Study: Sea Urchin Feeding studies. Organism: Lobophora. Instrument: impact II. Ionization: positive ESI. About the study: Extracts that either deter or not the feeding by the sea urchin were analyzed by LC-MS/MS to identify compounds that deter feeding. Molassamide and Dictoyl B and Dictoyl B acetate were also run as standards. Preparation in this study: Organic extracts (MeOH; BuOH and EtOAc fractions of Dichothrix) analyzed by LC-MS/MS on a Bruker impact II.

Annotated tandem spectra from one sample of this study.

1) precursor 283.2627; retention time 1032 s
69.069	45	C5H9+
81.070	76	C6H9+
83.085	81	C6H11+
88.075	45
95.085	100	C7H11+ (loss of C11H24O2)
97.101	76	C7H13+ (loss of C11H22O2)
107.086	66	C8H11+ (loss of C10H24O2)
121.101	80	C9H13+ (loss of C9H22O2)
125.096	40	C8H13O+ (loss of C10H22O)
131.085	24
135.117	64	C10H15+ (loss of C8H20O2)
139.111	44	C9H15O+ (loss of C9H20O)
145.101	27
149.132	51	C11H17+ (loss of C7H18O2)
159.117	22
163.148	47
173.132	21
177.163	27
191.179	25
209.191	17
247.242	85	C18H31+ (loss of 2 H2O)
265.253	79	C18H33O+ (loss of H2O)
ID: Composition C18H35O2+; not identified further. Class: Fatty Acyls. Confidence 1.00.

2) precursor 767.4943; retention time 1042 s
71.084	7
81.070	8	C6H9+
85.064	22	C5H9O+
95.085	17	C7H11+
97.101	5	C7H13+
101.059	5	C5H9O2+
109.101	12	C8H13+
111.116	23	C8H15+
123.117	5	C9H15+
137.096	18	C9H13O+
143.143	37	C9H19O+
191.001	10	C6H7O5S+
211.206	18	C14H27O+
239.237	12	C16H31O+
285.242	100	C17H33O3+
303.253	20	C17H35O4+
313.274	86	C19H37O3+
465.252	7	C22H41O8S+
523.471	30	C33H63O4+
539.288	14	C25H47O10S+
764.530	11
ID: Ion C39H75O12S+, likely [M+H]+ of C39H74O12S; structure open. Class: Glycerolipids. Confidence 0.95.

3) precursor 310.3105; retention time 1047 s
69.069	9	C5H9+
83.085	17	C6H11+
93.070	32	C7H9+
95.085	31	C7H11+
97.101	15	C7H13+
105.069	26	C8H9+
109.101	17	C8H13+
111.117	7	C8H15+ (loss of C12H25NO)
119.085	28	C9H11+ (loss of C11H29NO)
121.101	15	C9H13+ (loss of C11H27NO)
123.116	9	C9H15+ (loss of C11H25NO)
133.101	10	C10H13+ (loss of C10H27NO)
135.117	9	C10H15+ (loss of C10H25NO)
142.122	4	C8H16NO+ (loss of C12H24)
145.101	13
159.118	19
161.132	5	C12H17+ (loss of C8H23NO)
169.102	5
171.117	6
177.163	11
189.163	6
293.284	17	C20H37O+ (loss of NH3)
310.311	100	C20H40NO+ precursor
ID: Best ion formula, uncertain: C20H40NO+. Confidence 0.87.

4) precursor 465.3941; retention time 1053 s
83.049	22	C5H7O+
95.085	4	C7H11+
121.064	16	C8H9O+
139.075	53	C8H11O2+
163.075	11	C10H11O2+
177.091	6	C11H13O2+
181.085	8	C10H13O3+
447.382	100	C29H51O3+ (loss of H2O)
ID: Composition C29H53O4+; not identified further. Confidence 0.95.

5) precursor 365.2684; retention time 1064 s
67.053	1
81.070	4	C6H9+
91.053	1
95.085	4	C7H11+
109.101	2
123.044	9	C7H7O2+
139.039	69	C7H7O3+
151.039	4	C8H7O3+
155.034	52	C7H7O4+
165.054	27	C9H9O3+
365.269	100	C22H37O4+ precursor
ID: Composition C22H37O4+; not identified further. Class: Organooxygen compounds. Confidence 1.00.

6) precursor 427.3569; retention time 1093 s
81.069	11	C6H9+
95.085	15	C7H11+
107.085	12	C8H11+
121.101	10	C9H13+
135.117	6	C10H15+
147.116	6	C11H15+
159.116	7	C12H15+
161.133	5	C12H17+
165.091	3	C10H13O2+
175.112	9	C12H15O+
185.133	3	C14H17+
367.224	5
427.357	100	C29H47O2+ precursor
ID: Composition C29H47O2+; not identified further. Class: Steroids and steroid derivatives. Confidence 0.99.

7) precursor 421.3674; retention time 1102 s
83.048	13
95.085	11	C7H11+
109.065	11	C7H9O+
123.079	6	C8H11O+
133.100	5
137.060	23	C8H9O2+
161.095	11	C11H13O+
167.033	7
375.361	10	C26H47O+ (loss of CH2O2)
403.356	17	C27H47O2+ (loss of H2O)
421.367	100	C27H49O3+ precursor
ID: Composition C27H49O3+; not identified further. Confidence 0.99.

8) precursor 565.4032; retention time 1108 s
81.069	3	C6H9+
93.069	4	C7H9+
95.085	5	C7H11+
107.085	6	C8H11+
109.100	4	C8H13+
119.085	9	C9H11+
121.101	7	C9H13+
123.080	3	C8H11O+
131.085	3	C10H11+
133.064	18	C9H9O+
135.080	9
137.096	6	C9H13O+
139.111	3	C9H15O+
143.085	5	C11H11+
145.101	6	C11H13+
147.116	6	C11H15+
149.096	5
157.101	10	C12H13+
159.117	5	C12H15+
161.132	4
169.101	4	C13H13+
171.116	6	C13H15+
173.133	4	C13H17+
183.117	5	C14H15+
185.132	4	C14H17+
191.143	16	C13H19O+
195.116	4	C15H15+
197.132	6	C15H17+
203.143	7	C14H19O+
205.159	14
209.132	5	C16H17+
211.149	4	C16H19+
217.158	4
269.189	5
473.341	14
565.404	100	C40H53O2+ precursor
ID: [M+H]+ of C40H52O2. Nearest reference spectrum Canthaxanthin (Euglenanone), CC(C=CC=C(C)C=CC1=C(C)C(=O)CCC1(C)C)=CC=CC=C(C)C=CC=C(C)C=CC1=C(C)C(=O)CCC1(C)C; the fit is partial, so an isomer is as likely. Class: Lipids and lipid-like molecules > Prenol lipids.

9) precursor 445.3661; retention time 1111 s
69.069	14	C5H9+
83.085	27	C6H11+
97.101	36	C7H13+
111.116	33	C8H15+
125.132	17	C9H17+
149.060	17	C9H9O2+
167.070	100	C9H11O3+
191.106	4	C12H15O2+
205.122	7	C13H17O2+
231.138	8	C15H19O2+
427.359	11
ID: Best ion formula, uncertain: C29H49O3+. Confidence 0.71.

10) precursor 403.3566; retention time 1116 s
71.085	3
81.069	6	C6H9+
85.101	4	C6H13+
95.085	5	C7H11+
109.064	6	C7H9O+
111.044	4
119.085	2
121.101	3
125.059	4
135.080	7	C9H11O+
137.059	100	C8H9O2+
149.096	11	C10H13O+
151.075	7	C9H11O2+
157.100	2
161.096	8	C11H13O+
163.112	5	C11H15O+
175.112	5	C12H15O+
177.127	5	C12H17O+
189.128	5	C13H17O+
193.122	6	C12H17O2+
207.138	5	C13H19O2+ (loss of C14H28)
221.153	4
235.169	4	C15H23O2+ (loss of C12H24)
249.185	5	C16H25O2+ (loss of C11H22)
263.200	5	C17H27O2+ (loss of C10H20)
277.216	4	C18H29O2+ (loss of C9H18)
291.233	4
305.247	3
319.266	1
333.279	2
385.345	17	C27H45O+ (loss of H2O)
403.357	16	C27H47O2+ precursor
ID: Composition C27H47O2+; not identified further. Class: Prenol lipids. Confidence 1.00.

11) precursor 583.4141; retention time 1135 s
93.070	4	C7H9+
105.069	5	C8H9+
109.101	100	C8H13+
119.085	9	C9H11+
127.111	26	C8H15O+
133.064	34	C9H9O+
137.095	5	C9H13O+
145.101	8	C11H13+
147.116	5	C11H15+
157.101	9	C12H13+
159.117	5	C12H15+
171.117	6	C13H15+
183.116	4
191.142	5	C13H19O+
203.143	26	C14H19O+
209.132	8	C16H17+
221.154	7	C14H21O2+
283.207	4
583.415	26	C40H55O3+ precursor
ID: Composition C40H55O3+; not identified further. Class: Prenol lipids. Confidence 1.00.

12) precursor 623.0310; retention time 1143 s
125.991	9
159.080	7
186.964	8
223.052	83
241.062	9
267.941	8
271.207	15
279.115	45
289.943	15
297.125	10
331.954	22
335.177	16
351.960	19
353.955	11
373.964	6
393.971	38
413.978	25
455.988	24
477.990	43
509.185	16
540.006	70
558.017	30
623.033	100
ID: No confident match or formula.

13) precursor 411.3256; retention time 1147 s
69.069	4
81.069	16	C6H9+
95.085	13	C7H11+
109.102	13	C8H13+
133.101	9	C10H13+
147.116	9	C11H15+
161.132	28	C12H17+
175.148	10	C13H19+
411.325	100	C28H43O2+ precursor
ID: Composition C28H43O2+; not identified further. Class: Steroids and steroid derivatives. Confidence 0.92.

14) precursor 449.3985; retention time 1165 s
83.085	9	C6H11+
97.101	14	C7H13+
109.101	12	C8H13+
119.085	9	C9H11+
123.044	7	C7H7O2+
135.081	6	C9H11O+
139.075	27	C8H11O2+
151.112	7	C10H15O+
165.091	15	C10H13O2+
169.087	16	C9H13O3+
179.142	6	C12H19O+
193.158	5	C13H21O+
431.388	18	C29H51O2+ (loss of H2O)
449.398	100	C29H53O3+ precursor
ID: Composition C29H53O3+; not identified further. Confidence 0.99.

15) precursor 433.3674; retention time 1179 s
83.084	5
107.085	20	C8H11+
133.100	28	C10H13+
155.070	79	C8H11O3+
179.107	100	C11H15O2+
197.117	8	C11H17O3+
ID: Best ion formula, uncertain: C28H49O3+. Confidence 0.73.

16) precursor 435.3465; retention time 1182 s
93.069	7	C7H9+
107.085	20	C8H11+
109.101	2
121.064	5	C8H9O+
133.101	26	C10H13+
135.117	9	C10H15+
161.096	21	C11H13O+
179.106	100	C11H15O2+
435.347	9	C27H47O4+ precursor
ID: Composition C27H47O4+; not identified further. Confidence 0.99.

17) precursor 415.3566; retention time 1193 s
135.080	5	C9H11O+
151.075	100	C9H11O2+
177.090	26	C11H13O2+
191.107	21	C12H15O2+
205.122	12	C13H17O2+
415.357	17	C28H47O2+ precursor
ID: Best ion formula, uncertain: C28H47O2+. Class: Prenol lipids. Confidence 0.87.

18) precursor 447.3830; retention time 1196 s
71.084	1
83.049	18	C5H7O+
93.069	4	C7H9+
95.085	3	C7H11+
99.080	2
107.085	2
111.080	3
121.065	14	C8H9O+
123.080	3	C8H11O+
125.060	1
127.075	10	C7H11O2+
135.080	8	C9H11O+
137.096	4	C9H13O+
139.075	67	C8H11O2+
149.096	3
151.075	3
153.091	7	C9H13O2+
159.117	1
163.075	16	C10H11O2+
165.091	4	C10H13O2+
169.086	3	C9H13O3+
173.133	1
177.091	2
181.086	8	C10H13O3+
191.144	1
195.138	2
209.154	1
223.133	1
237.149	1
405.373	1
447.383	100	C29H51O3+ precursor
ID: Composition C29H51O3+; not identified further. Confidence 1.00.
